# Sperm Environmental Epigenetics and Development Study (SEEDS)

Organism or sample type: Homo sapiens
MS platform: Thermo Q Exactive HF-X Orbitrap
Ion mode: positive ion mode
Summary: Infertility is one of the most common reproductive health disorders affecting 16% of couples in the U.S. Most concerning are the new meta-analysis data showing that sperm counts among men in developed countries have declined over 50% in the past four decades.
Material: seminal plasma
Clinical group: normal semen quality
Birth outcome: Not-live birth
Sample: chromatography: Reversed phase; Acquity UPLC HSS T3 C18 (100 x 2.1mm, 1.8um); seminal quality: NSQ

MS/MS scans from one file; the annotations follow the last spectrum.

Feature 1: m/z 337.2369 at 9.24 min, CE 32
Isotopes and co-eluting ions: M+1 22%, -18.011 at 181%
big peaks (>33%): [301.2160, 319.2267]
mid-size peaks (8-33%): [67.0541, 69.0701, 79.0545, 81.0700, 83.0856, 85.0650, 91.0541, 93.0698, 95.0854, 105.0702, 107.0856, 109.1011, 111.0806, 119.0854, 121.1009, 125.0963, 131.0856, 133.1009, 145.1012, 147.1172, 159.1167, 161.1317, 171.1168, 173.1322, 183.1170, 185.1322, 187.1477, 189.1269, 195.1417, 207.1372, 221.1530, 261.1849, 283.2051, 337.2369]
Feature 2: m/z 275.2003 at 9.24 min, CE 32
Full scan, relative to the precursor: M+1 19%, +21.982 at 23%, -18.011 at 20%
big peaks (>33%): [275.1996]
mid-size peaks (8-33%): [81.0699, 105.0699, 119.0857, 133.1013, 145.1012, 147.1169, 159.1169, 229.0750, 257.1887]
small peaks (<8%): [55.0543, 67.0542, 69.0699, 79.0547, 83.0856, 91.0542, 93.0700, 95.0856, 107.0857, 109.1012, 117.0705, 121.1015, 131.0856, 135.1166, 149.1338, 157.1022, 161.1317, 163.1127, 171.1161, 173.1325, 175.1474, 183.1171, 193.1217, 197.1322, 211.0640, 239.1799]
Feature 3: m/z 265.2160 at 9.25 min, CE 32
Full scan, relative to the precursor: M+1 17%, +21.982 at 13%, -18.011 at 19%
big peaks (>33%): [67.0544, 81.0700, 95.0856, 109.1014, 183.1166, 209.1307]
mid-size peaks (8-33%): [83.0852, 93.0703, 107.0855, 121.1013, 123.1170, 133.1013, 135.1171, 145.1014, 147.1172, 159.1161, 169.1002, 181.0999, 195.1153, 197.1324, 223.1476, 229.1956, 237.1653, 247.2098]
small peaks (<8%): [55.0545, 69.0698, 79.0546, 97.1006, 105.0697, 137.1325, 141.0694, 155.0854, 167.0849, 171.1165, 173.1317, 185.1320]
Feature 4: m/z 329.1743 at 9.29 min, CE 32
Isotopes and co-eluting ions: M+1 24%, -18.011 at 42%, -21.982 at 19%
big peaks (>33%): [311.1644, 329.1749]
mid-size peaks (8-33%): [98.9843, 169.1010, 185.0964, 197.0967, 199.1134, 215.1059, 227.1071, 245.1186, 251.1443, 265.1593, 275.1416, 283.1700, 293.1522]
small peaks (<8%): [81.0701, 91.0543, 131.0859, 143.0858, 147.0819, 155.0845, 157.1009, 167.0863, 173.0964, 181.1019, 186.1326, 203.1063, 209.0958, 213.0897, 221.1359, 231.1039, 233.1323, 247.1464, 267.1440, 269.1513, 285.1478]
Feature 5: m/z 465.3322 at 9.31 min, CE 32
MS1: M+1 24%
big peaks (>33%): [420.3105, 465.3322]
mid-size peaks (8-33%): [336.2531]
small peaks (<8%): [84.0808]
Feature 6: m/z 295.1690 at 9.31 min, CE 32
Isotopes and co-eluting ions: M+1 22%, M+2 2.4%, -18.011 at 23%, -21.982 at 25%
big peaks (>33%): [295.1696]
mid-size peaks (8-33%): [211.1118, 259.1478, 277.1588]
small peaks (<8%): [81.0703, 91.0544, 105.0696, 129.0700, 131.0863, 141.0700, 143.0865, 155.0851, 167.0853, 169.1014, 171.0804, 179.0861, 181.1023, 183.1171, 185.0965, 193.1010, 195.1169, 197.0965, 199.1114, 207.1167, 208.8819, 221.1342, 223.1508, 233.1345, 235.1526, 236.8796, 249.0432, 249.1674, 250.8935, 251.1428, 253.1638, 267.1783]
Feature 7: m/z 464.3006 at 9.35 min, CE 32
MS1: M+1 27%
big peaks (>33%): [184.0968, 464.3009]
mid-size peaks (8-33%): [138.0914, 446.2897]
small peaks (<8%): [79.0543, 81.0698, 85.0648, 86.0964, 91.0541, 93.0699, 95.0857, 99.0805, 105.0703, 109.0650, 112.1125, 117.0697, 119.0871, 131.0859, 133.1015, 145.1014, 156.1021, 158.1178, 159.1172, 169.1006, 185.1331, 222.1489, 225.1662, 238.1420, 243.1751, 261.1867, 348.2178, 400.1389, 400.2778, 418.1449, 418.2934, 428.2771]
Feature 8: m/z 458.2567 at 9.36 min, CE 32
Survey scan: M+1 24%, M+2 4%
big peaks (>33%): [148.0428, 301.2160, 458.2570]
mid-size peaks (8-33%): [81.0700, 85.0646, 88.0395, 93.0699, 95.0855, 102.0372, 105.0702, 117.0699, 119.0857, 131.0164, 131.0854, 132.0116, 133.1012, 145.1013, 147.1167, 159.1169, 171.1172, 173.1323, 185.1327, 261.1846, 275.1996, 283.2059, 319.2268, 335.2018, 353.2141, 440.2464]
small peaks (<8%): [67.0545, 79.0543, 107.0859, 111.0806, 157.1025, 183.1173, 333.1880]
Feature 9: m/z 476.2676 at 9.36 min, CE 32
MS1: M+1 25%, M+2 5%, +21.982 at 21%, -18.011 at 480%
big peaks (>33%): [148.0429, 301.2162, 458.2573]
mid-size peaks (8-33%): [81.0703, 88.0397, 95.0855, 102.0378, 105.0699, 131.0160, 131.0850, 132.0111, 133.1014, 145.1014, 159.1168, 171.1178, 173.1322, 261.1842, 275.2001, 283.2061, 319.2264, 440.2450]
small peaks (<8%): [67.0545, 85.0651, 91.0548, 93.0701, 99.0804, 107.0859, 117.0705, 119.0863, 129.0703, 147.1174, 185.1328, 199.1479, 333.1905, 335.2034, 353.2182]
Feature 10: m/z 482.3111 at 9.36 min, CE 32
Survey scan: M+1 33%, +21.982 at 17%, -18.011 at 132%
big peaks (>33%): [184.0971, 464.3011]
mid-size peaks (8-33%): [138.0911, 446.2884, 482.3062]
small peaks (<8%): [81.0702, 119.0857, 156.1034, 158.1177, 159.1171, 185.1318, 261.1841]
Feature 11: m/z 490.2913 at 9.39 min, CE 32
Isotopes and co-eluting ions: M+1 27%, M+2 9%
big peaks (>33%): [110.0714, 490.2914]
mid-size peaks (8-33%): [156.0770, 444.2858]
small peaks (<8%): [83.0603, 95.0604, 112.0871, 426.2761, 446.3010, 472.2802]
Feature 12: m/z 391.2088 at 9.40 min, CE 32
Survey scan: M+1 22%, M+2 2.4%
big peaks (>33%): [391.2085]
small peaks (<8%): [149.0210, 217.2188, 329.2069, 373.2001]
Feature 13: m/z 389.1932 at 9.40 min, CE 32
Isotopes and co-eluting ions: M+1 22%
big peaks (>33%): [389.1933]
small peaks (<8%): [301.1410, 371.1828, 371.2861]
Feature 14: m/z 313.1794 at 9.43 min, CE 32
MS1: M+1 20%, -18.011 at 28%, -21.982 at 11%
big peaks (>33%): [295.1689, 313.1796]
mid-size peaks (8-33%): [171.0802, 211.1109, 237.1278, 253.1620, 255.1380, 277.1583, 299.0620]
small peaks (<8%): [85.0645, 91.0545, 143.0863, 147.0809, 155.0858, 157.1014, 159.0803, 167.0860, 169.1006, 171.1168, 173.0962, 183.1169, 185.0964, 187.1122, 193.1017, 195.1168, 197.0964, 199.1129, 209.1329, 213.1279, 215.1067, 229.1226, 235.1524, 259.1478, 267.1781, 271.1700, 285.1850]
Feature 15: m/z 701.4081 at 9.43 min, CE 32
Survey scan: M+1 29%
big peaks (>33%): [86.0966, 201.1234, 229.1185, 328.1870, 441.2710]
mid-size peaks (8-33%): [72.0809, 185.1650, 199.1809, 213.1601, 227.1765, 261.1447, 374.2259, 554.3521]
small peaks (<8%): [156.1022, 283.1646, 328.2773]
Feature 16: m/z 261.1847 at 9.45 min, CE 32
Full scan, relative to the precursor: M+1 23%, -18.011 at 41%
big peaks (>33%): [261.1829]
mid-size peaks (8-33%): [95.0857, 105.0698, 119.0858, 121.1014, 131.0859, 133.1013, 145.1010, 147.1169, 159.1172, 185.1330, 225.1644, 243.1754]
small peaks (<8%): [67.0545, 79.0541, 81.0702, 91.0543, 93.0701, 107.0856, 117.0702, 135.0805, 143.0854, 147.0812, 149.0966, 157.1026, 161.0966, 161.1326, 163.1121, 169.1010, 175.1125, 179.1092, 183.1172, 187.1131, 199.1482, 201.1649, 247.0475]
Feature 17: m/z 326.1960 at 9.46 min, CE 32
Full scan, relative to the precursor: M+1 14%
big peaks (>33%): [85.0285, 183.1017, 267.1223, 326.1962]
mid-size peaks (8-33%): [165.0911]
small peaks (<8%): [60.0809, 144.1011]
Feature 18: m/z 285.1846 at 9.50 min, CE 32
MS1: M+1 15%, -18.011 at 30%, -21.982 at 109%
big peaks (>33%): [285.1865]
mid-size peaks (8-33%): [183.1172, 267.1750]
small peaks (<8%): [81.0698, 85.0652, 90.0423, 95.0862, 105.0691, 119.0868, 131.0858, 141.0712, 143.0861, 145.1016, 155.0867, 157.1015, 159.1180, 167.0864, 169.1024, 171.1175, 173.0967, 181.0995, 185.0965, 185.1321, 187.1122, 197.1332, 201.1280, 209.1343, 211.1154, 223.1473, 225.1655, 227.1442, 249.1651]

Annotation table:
1 (337.2369): Composition C20H33O4+; not identified further.
Fragment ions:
- 67.0541 C5H7+
- 69.0701 C5H9+
- 79.0545 C6H7+
- 81.0700 C6H9+
- 83.0856 C6H11+
- 85.0650 C5H9O+
- 91.0541 C7H7+
- 93.0698 C7H9+
- 95.0854 C7H11+
- 105.0702 C8H9+
- 107.0856 C8H11+
- 109.1011 C8H13+
- 111.0806 C7H11O+
- 119.0854 C9H11+
- 121.1009 C9H13+
- 125.0963 C8H13O+
- 131.0856 C10H11+
- 133.1009 C10H13+
- 145.1012 C11H13+
- 147.1172 C11H15+
- 159.1167 C12H15+
- 161.1317 C12H17+
- 171.1168 C13H15+
- 173.1322 C13H17+
- 183.1170 C14H15+
- 185.1322 C14H17+
- 187.1477 C14H19+
- 189.1269 C13H17O+
- 207.1372 C13H19O2+
- 221.1530 C14H21O2+
- 261.1849 C17H25O2+ (C3H8O2 lost)
- 283.2051 C20H27O+ (3 H2O lost)
- 301.2160 C20H29O2+ (2 H2O lost)
- 319.2267 C20H31O3+ (H2O lost)
- 337.2369 C20H33O4+ precursor
2 (275.2003): Composition C18H27O2+; not identified further. Class: Fatty Acyls.
Fragment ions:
- 55.0543 C4H7+
- 67.0542 C5H7+
- 69.0699 C5H9+
- 79.0547 C6H7+
- 81.0699 C6H9+
- 83.0856 C6H11+
- 91.0542 C7H7+
- 93.0700 C7H9+
- 95.0856 C7H11+
- 105.0699 C8H9+
- 107.0857 C8H11+
- 109.1012 C8H13+
- 117.0705 C9H9+
- 119.0857 C9H11+
- 121.1015 C9H13+
- 131.0856 C10H11+
- 133.1013 C10H13+
- 135.1166 C10H15+
- 145.1012 C11H13+
- 147.1169 C11H15+
- 157.1022 C12H13+
- 159.1169 C12H15+
- 161.1317 C12H17+
- 163.1127 C11H15O+
- 171.1161 C13H15+
- 173.1325 C13H17+
- 175.1474 C13H19+
- 193.1217 C12H17O2+ (C6H10 lost)
- 197.1322 C15H17+ (C3H10O2 lost)
- 239.1799 C18H23+ (2 H2O lost)
- 275.1996 C18H27O2+ precursor
3 (265.2160): Composition C17H29O2+; not identified further.
Fragment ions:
- 55.0545 C4H7+
- 67.0544 C5H7+
- 69.0698 C5H9+
- 79.0546 C6H7+
- 81.0700 C6H9+
- 83.0852 C6H11+
- 93.0703 C7H9+
- 95.0856 C7H11+
- 97.1006 C7H13+
- 105.0697 C8H9+
- 107.0855 C8H11+
- 109.1014 C8H13+
- 121.1013 C9H13+
- 123.1170 C9H15+
- 133.1013 C10H13+
- 135.1171 C10H15+
- 137.1325 C10H17+
- 145.1014 C11H13+
- 147.1172 C11H15+
- 185.1320 C14H17+ (C3H12O2 lost)
- 229.1956 C17H25+ (2 H2O lost)
4 (329.1743): Composition C20H25O4+; not identified further.
Fragment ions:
- 81.0701 C6H9+
- 91.0543 C7H7+
- 131.0859 C10H11+
- 143.0858 C11H11+
- 157.1009 C12H13+
- 167.0863 C13H11+
- 169.1010 C13H13+
- 173.0964 C12H13O+
- 181.1019 C14H13+
- 185.0964 C13H13O+
- 197.0967 C14H13O+
- 203.1063 C13H15O2+
- 209.0958 C15H13O+
- 215.1059 C14H15O2+
- 227.1071 C15H15O2+
- 233.1323 C18H17+ (C2H8O4 lost)
- 265.1593 C19H21O+ (CH2O2 + H2O lost)
- 283.1700 C19H23O2+ (CH2O2 lost)
- 285.1478 C18H21O3+ (C2H4O lost)
- 311.1644 C20H23O3+ (H2O lost)
- 329.1749 C20H25O4+ precursor
5 (465.3322): Ion formula probably C26H45N2O5+.
Fragment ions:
- 84.0808 C5H10N+
- 336.2531 C20H34NO3+
- 420.3105 C25H42NO4+ (CH3NO lost)
- 465.3322 C26H45N2O5+ precursor
6 (295.1690): Composition C20H23O2+; not identified further.
Fragment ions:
- 81.0703 C6H9+
- 91.0544 C7H7+
- 105.0696 C8H9+
- 129.0700 C10H9+
- 131.0863 C10H11+
- 141.0700 C11H9+
- 143.0865 C11H11+
- 155.0851 C12H11+
- 167.0853 C13H11+
- 169.1014 C13H13+
- 171.0804 C12H11O+
- 179.0861 C14H11+
- 183.1171 C14H15+
- 185.0965 C13H13O+
- 193.1010 C15H13+
- 195.1169 C15H15+
- 197.0965 C14H13O+ (C6H10O lost)
- 199.1114 C14H15O+ (C6H8O lost)
- 207.1167 C16H15+ (C4H8O2 lost)
- 211.1118 C15H15O+ (C5H8O lost)
- 251.1428 C18H19O+ (C2H4O lost)
- 259.1478 C20H19+ (2 H2O lost)
- 277.1588 C20H21O+ (H2O lost)
- 295.1696 C20H23O2+ precursor
7 (464.3006): Composition C26H42NO6+; not identified further.
Fragment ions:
- 79.0543 C6H7+
- 81.0698 C6H9+
- 85.0648 C5H9O+
- 86.0964 C5H12N+
- 91.0541 C7H7+
- 93.0699 C7H9+
- 95.0857 C7H11+
- 99.0805 C6H11O+
- 105.0703 C8H9+
- 109.0650 C7H9O+
- 112.1125 C7H14N+
- 117.0697 C9H9+
- 131.0859 C10H11+
- 133.1015 C10H13+
- 138.0914 C8H12NO+
- 145.1014 C11H13+
- 156.1021 C8H14NO2+
- 158.1178 C8H16NO2+
- 159.1172 C12H15+
- 169.1006 C13H13+
- 184.0968 C9H14NO3+
- 185.1331 C14H17+
- 222.1489 C13H20NO2+
- 243.1751 C17H23O+
- 348.2178 C20H30NO4+
- 446.2897 C26H40NO5+ (H2O lost)
- 464.3009 C26H42NO6+ precursor
8 (458.2567): Composition C23H40NO6S+; not identified further.
Fragment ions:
- 67.0545 C5H7+
- 79.0543 C6H7+
- 81.0700 C6H9+
- 85.0646 C5H9O+
- 88.0395 C3H6NO2+
- 93.0699 C7H9+
- 95.0855 C7H11+
- 102.0372 C4H8NS+
- 105.0702 C8H9+
- 107.0859 C8H11+
- 111.0806 C7H11O+
- 117.0699 C9H9+
- 119.0857 C9H11+
- 131.0164 C5H7O2S+
- 131.0854 C10H11+
- 132.0116 C4H6NO2S+
- 133.1012 C10H13+
- 145.1013 C11H13+
- 147.1167 C11H15+
- 148.0428 C5H10NO2S+
- 159.1169 C12H15+
- 171.1172 C13H15+
- 173.1323 C13H17+
- 183.1173 C14H15+
- 185.1327 C14H17+
- 261.1846 C17H25O2+
- 283.2059 C20H27O+
- 301.2160 C20H29O2+
- 319.2268 C20H31O3+
- 333.1880 C20H29O2S+
- 353.2141 C20H33O3S+
- 440.2464 C23H38NO5S+ (H2O lost)
- 458.2570 C23H40NO6S+ precursor
9 (476.2676): Likely formula C23H41NO7S ([M+H]+, ion C23H42NO7S+). Class: Fatty Acyls.
Fragment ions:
- 67.0545 C5H7+
- 81.0703 C6H9+
- 85.0651 C5H9O+
- 88.0397 C3H6NO2+
- 91.0548 C7H7+
- 93.0701 C7H9+
- 95.0855 C7H11+
- 99.0804 C6H11O+
- 102.0378 C4H8NS+
- 105.0699 C8H9+
- 107.0859 C8H11+
- 117.0705 C9H9+
- 119.0863 C9H11+
- 129.0703 C10H9+
- 131.0160 C5H7O2S+
- 131.0850 C10H11+
- 132.0111 C4H6NO2S+
- 133.1014 C10H13+
- 145.1014 C11H13+
- 147.1174 C11H15+
- 148.0429 C5H10NO2S+
- 159.1168 C12H15+
- 171.1178 C13H15+
- 173.1322 C13H17+
- 185.1328 C14H17+
- 199.1479 C15H19+
- 261.1842 C17H25O2+
- 275.2001 C18H27O2+
- 283.2061 C20H27O+
- 301.2162 C20H29O2+
- 319.2264 C20H31O3+
- 333.1905 C16H29O7+
- 335.2034 C20H31O2S+
- 458.2573 C23H40NO6S+ (H2O lost)
10 (482.3111): Composition C26H44NO7+; not identified further.
Fragment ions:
- 81.0702 C6H9+
- 119.0857 C9H11+
- 138.0911 C8H12NO+
- 158.1177 C8H16NO2+
- 159.1171 C12H15+
- 184.0971 C9H14NO3+
- 185.1318 C14H17+
- 261.1841 C17H25O2+
- 464.3011 C26H42NO6+ (H2O lost)
- 482.3062 C26H44NO7+ precursor
11 (490.2913): Likely formula C26H39N3O6 ([M+H]+, ion C26H40N3O6+). Class: Carboxylic acids and derivatives.
Fragment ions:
- 83.0603 C4H7N2+
- 95.0604 C5H7N2+
- 110.0714 C5H8N3+
- 112.0871 C5H10N3+
- 156.0770 C6H10N3O2+
- 426.2761 C25H36N3O3+ (CH2O2 + H2O lost)
- 444.2858 C25H38N3O4+ (CH2O2 lost)
- 446.3010 C25H40N3O4+ (CO2 lost)
- 472.2802 C26H38N3O5+ (H2O lost)
- 490.2914 C26H40N3O6+ precursor
Possible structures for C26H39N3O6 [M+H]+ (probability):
- 9% O=C(CCCCCCC1C(=O)C=CC1C=CC(O)CCCCCO)NC(Cc1cnc[nH]1)C(=O)O (in silico)
- 4% CCCCCC(O)C=CC1C(O)CC(=O)C1CC=CCCCC(=O)NC(Cc1cnc[nH]1)C(=O)O (in silico)
- 87% not listed
12 (391.2088): Composition C20H32NaO6+; not identified further.
Fragment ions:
- 149.0210 C6H6NaO3+
- 373.2001 C20H30NaO5+ (H2O lost)
- 391.2085 C20H32NaO6+ precursor
13 (389.1932): Composition C20H30NaO6+; not identified further.
Fragment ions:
- 301.1410 C16H22NaO4+ (C4H8O2 lost)
- 371.1828 C20H28NaO5+ (H2O lost)
- 389.1933 C20H30NaO6+ precursor
14 (313.1794): Composition C20H25O3+; not identified further.
Fragment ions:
- 85.0645 C5H9O+
- 91.0545 C7H7+
- 143.0863 C11H11+
- 147.0809 C10H11O+
- 155.0858 C12H11+
- 157.1014 C12H13+
- 159.0803 C11H11O+
- 167.0860 C13H11+
- 169.1006 C13H13+
- 171.0802 C12H11O+
- 171.1168 C13H15+
- 173.0962 C12H13O+
- 183.1169 C14H15+
- 185.0964 C13H13O+
- 187.1122 C13H15O+
- 193.1017 C15H13+
- 195.1168 C15H15+
- 197.0964 C14H13O+
- 209.1329 C16H17+
- 211.1109 C15H15O+
- 213.1279 C15H17O+
- 215.1067 C14H15O2+ (C6H10O lost)
- 229.1226 C15H17O2+ (C5H8O lost)
- 237.1278 C17H17O+ (C3H8O2 lost)
- 255.1380 C17H19O2+ (C3H6O lost)
- 259.1478 C20H19+ (3 H2O lost)
- 271.1700 C18H23O2+ (C2H2O lost)
- 277.1583 C20H21O+ (2 H2O lost)
- 285.1850 C19H25O2+ (CO lost)
- 295.1689 C20H23O2+ (H2O lost)
- 313.1796 C20H25O3+ precursor
15 (701.4081): Likely formula C32H56N6O11 ([M+H]+, ion C32H57N6O11+). Class: Carboxylic acids and derivatives.
Fragment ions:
- 72.0809 C4H10N+
- 86.0966 C5H12N+
- 156.1022 C8H14NO2+
- 185.1650 C10H21N2O+
- 199.1809 C11H23N2O+
- 201.1234 C9H17N2O3+
- 213.1601 C11H21N2O2+
- 227.1765 C12H23N2O2+
- 229.1185 C10H17N2O4+
- 261.1447 C11H21N2O5+
- 283.1646 C14H23N2O4+
- 328.1870 C15H26N3O5+
- 374.2259 C12H32N5O8+
16 (261.1847): Not annotated.
17 (326.1960): [M+H]+ of CAR 10:3;O, C17H27NO5 (rule-based lipid annotation).
Fragment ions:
- 60.0809 C3H10N+
- 85.0285 C4H5O2+
- 144.1011 C7H14NO2+
- 165.0911 C10H13O2+
- 183.1017 C10H15O3+
- 267.1223 C14H19O5+ (C3H9N lost)
- 326.1962 C17H28NO5+ precursor
18 (285.1846): Composition C19H25O2+; not identified further.
Fragment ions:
- 81.0698 C6H9+
- 85.0652 C5H9O+
- 95.0862 C7H11+
- 105.0691 C8H9+
- 131.0858 C10H11+
- 143.0861 C11H11+
- 145.1016 C11H13+
- 157.1015 C12H13+
- 167.0864 C13H11+
- 171.1175 C13H15+
- 173.0967 C12H13O+
- 183.1172 C14H15+
- 185.0965 C13H13O+
- 185.1321 C14H17+
- 187.1122 C13H15O+ (C6H10O lost)
- 197.1332 C15H17+ (C4H8O2 lost)
- 201.1280 C14H17O+ (C5H8O lost)
- 223.1473 C17H19+ (C2H6O2 lost)
- 267.1750 C19H23O+ (H2O lost)
- 285.1865 C19H25O2+ precursor
